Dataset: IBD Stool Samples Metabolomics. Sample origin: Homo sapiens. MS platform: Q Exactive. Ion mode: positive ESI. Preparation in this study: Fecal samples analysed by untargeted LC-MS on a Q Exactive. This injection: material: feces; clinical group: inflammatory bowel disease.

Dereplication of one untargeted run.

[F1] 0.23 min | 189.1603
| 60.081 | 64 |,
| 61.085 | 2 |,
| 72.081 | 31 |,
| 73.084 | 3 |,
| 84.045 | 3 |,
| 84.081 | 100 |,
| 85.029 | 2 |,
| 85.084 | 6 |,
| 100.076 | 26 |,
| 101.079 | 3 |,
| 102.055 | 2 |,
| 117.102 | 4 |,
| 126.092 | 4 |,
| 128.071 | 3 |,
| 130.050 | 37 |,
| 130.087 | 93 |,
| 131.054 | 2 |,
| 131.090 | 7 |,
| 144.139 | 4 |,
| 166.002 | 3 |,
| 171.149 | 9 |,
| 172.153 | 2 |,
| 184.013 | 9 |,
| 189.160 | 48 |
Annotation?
Level 3: C9H20N2O2 | [M+H]+ | Nepsilon,nepsilon,nepsilon-trimethyllysine or isomer | C[N+](C)(C)CCCCC(N)C(=O)[O-].
Peak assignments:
  60.081 C3H10N+
  84.081 C5H10N+
  130.087 C6H12NO2+ loss of C3H9N
  144.139 C8H18NO+ loss of CH3NO
  189.160 precursor

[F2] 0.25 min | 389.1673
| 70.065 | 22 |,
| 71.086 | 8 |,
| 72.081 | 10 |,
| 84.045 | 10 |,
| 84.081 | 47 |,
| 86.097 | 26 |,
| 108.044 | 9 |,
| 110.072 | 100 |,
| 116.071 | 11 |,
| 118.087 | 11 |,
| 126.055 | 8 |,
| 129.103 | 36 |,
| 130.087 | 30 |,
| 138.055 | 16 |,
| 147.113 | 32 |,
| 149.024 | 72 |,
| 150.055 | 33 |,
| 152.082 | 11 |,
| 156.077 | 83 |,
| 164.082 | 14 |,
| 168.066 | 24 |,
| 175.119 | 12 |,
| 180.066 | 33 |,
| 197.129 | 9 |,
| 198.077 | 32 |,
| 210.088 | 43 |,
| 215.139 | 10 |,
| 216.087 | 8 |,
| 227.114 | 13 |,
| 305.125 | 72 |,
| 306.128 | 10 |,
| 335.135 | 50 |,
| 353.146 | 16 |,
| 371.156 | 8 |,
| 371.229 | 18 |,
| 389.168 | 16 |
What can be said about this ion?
C15H25N4O8+; most likely C15H24N4O8 as [M+H]+. No structure assigned.
Possible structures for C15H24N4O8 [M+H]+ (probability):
  O=C(CCNCC(=O)C(O)C(O)C(O)CO)NC(Cc1cnc[nH]1)C(=O)O (in silico): 17%
  O=C(CCNCC1(O)OC(CO)C(O)C1O)NC(Cc1cnc[nH]1)C(=O)O (in silico): 3%
  something else: 80%
Peak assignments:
  70.065 C4H8N+
  71.086 C5H11+
  72.081 C4H10N+
  84.045 C4H6NO+
  84.081 C5H10N+
  86.097 C5H12N+
  108.044 C6H6NO+
  110.072 C5H8N3+
  116.071 C5H10NO2+
  118.087 C5H12NO2+
  126.055 C6H8NO2+
  129.103 C6H13N2O+
  130.087 C6H12NO2+
  138.055 C7H8NO2+
  147.113 C6H15N2O2+
  149.024 C8H5O3+
  150.055 C8H8NO2+
  152.082 C7H10N3O+
  156.077 C6H10N3O2+
  164.082 C8H10N3O+
  168.066 C8H10NO3+
  175.119 C6H15N4O2+
  180.066 C9H10NO3+
  197.129 C10H17N2O2+
  198.077 C9H12NO4+
  210.088 C9H12N3O3+
  215.139 C10H19N2O3+
  216.087 C9H14NO5+
  227.114 C9H15N4O3+
  335.135 C15H19N4O5+ loss of 3 H2O
  353.146 C15H21N4O6+ loss of 2 H2O
  371.156 C15H23N4O7+ loss of H2O
  389.168 precursor

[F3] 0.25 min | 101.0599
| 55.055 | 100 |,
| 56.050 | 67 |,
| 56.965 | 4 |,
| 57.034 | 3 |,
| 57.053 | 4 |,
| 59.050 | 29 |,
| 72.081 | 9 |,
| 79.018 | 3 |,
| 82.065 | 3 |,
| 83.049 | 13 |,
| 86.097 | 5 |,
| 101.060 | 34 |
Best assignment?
C5H9O2+; most likely C5H8O2 as [M+H]+. No structure assigned.
Possible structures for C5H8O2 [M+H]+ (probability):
  5-valerolactone, O=C1CCCCO1: 49%
  4-pentenoic acid, C=CCCC(=O)O: 5%
  Gamma-Valerolactone, CC1CCC(=O)O1: 5%
  Glutaraldehyde, O=CCCCC=O: 3%
  something else: 38%
Peak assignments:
  55.055 C4H7+ loss of CH2O2
  59.050 C3H7O+ loss of C2H2O
  83.049 C5H7O+ loss of H2O
  101.060 precursor

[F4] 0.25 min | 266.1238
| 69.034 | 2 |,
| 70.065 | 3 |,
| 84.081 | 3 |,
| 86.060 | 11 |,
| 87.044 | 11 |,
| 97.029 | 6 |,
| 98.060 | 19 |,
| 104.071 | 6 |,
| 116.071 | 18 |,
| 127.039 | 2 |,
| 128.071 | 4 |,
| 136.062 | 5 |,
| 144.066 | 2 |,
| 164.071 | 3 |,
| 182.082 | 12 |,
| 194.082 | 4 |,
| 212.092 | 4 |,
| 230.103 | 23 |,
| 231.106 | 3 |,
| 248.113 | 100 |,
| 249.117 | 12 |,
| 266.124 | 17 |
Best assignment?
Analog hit: a known compound | O=CC(NCC(O)CO)C(O)C(O)C(O)CO | [M+H]+ | delta +12.0000 | +C. So [M+H]+ of C10H19NO7. Treat the relationship as a lead only.
Peak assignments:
  86.060 C4H8NO+
  97.029 C5H5O2+
  98.060 C5H8NO+
  104.071 C4H10NO2+
  116.071 C5H10NO2+
  127.039 C6H7O3+
  128.071 C6H10NO2+
  144.066 C6H10NO3+
  164.071 C9H10NO2+
  182.082 C9H12NO3+ loss of CH8O4
  194.082 C10H12NO3+ loss of H8O4
  212.092 C10H14NO4+ loss of 3 H2O
  230.103 C10H16NO5+ loss of 2 H2O
  248.113 C10H18NO6+ loss of H2O
  266.124 precursor

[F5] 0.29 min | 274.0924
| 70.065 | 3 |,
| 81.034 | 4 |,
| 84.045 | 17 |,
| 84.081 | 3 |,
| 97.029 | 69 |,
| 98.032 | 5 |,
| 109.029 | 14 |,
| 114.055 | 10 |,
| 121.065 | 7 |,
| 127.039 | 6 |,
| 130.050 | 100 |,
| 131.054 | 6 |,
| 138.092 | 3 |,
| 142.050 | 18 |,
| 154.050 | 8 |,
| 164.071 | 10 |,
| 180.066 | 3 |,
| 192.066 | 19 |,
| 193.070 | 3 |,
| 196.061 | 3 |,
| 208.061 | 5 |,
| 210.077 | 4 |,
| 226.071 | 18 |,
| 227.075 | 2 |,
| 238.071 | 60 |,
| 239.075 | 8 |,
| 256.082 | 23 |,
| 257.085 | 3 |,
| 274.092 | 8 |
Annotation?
Composition C11H16NO7+; not identified further. Class: Carboxylic acids and derivatives.
Possible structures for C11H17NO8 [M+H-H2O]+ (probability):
  N-Fructosyl pyroglutamate, O=C(O)C1CCC(=O)N1CC1(O)OC(CO)C(O)C1O: 12%
  O=C(O)C1CCC(=O)N1CC1(O)OCC(O)C(O)C1O: 7%
  O=C(CN1C(=O)CCC1C(=O)O)C(O)C(O)C(O)CO: 4%
  something else: 77%
Peak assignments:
  84.045 C4H6NO+
  97.029 C5H5O2+
  109.029 C6H5O2+
  114.055 C5H8NO2+
  121.065 C8H9O+
  127.039 C6H7O3+
  130.050 C5H8NO3+
  142.050 C6H8NO3+
  154.050 C7H8NO3+
  164.071 C9H10NO2+
  192.066 C10H10NO3+ loss of CH6O4
  208.061 C10H10NO4+ loss of CH6O3
  226.071 C10H12NO5+ loss of CH4O2
  238.071 C11H12NO5+ loss of 2 H2O
  256.082 C11H14NO6+ loss of H2O
  274.092 precursor

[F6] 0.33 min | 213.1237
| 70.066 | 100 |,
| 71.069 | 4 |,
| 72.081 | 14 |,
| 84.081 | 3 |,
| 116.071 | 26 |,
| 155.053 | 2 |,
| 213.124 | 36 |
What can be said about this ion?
Composition C10H17N2O3+; not identified further.
Peak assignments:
  70.066 C4H8N+
  72.081 C4H10N+
  116.071 C5H10NO2+ loss of C5H7NO
  213.124 precursor

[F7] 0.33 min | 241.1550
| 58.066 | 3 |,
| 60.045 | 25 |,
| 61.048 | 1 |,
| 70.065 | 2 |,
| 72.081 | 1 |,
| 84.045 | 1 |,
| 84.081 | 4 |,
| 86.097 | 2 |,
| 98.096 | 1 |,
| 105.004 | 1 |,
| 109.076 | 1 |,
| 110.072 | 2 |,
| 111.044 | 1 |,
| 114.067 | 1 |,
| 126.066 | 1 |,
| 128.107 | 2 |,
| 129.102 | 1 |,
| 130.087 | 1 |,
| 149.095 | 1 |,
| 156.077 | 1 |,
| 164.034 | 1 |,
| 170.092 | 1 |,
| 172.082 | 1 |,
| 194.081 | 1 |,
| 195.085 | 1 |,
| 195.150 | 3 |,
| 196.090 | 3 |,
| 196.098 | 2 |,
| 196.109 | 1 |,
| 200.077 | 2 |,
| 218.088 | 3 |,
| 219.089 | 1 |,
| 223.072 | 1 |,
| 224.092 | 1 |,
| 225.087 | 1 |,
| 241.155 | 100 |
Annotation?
Composition C12H21N2O3+; not identified further.
Peak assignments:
  58.066 C3H8N+
  60.045 C2H6NO+
  70.065 C4H8N+
  72.081 C4H10N+
  84.045 C4H6NO+
  84.081 C5H10N+
  86.097 C5H12N+
  128.107 C7H14NO+
  195.150 C11H19N2O+ loss of CH2O2
  196.098 C10H14NO3+ loss of C2H7N
  241.155 precursor

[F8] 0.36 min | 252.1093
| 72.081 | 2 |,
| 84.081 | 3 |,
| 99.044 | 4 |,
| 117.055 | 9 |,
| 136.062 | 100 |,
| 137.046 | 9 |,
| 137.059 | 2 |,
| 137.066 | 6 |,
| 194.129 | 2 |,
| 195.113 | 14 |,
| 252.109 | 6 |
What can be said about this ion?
C10H13N5O3, [M+H]+: Deoxyadenosine or an isomer (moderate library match). c1nc(N)c2ncn(C3CC(O)C(CO)O3)c2n1 Alternative with the same formula: 5'-deoxyadenosine (CC1OC(n2cnc3c(N)ncnc32)C(O)C1O).
Peak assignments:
  99.044 C5H7O2+
  117.055 C5H9O3+
  136.062 C5H6N5+
  252.109 precursor
